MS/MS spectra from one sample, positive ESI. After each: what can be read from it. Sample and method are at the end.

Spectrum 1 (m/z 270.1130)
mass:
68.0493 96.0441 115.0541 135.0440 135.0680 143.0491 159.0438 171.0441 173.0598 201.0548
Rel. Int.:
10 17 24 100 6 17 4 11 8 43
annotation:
[C4H6N+] [C5H6NO+] [C9H7+] [C8H7O2+] - [C10H7O+] [C10H7O2+] [C11H7O2+] [C11H9O2+] [C12H9O3+]
Assignment: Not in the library, but it fragments like Piperine (O=C(C=CC=Cc1ccc2c(c1)OCO2)N1CCCCC1) offset by -16.0313 = -CH4. So [M+H]+ of C16H15NO3. It comes off at 9.3 min.

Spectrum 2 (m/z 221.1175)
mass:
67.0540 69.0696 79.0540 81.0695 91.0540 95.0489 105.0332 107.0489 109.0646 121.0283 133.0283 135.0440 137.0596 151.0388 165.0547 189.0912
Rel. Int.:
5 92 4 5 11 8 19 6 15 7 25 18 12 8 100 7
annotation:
[C5H7+] [C5H9+] [C6H7+] [C6H9+] [C7H7+] [C6H7O+] [C7H5O+] [C7H7O+] [C7H9O+] [C7H5O2+] [C8H5O2+] [C8H7O2+] [C8H9O2+] [C8H7O3+] [C9H9O3+] [C12H13O2+]
Assignment: Composition C13H17O3+; not identified further. Likely class: Benzene and substituted derivatives. It comes off at 9.8 min.

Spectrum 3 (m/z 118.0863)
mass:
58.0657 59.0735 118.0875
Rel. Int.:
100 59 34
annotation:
[C3H8N+] - -
Assignment: Composition C5H12NO2+; not identified further. Likely class: Carboxylic acids and derivatives. It comes off at 9.3 min.

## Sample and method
Sample origin: Piper
MS platform: Orbitrap ID-X
Preparation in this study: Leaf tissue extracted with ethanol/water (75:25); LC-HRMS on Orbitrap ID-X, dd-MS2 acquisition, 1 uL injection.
Extract: ethanol/water 75:25
Method: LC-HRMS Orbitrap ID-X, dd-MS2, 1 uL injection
Material: leaf
Study: Piper Plants LC-HRMS Screening
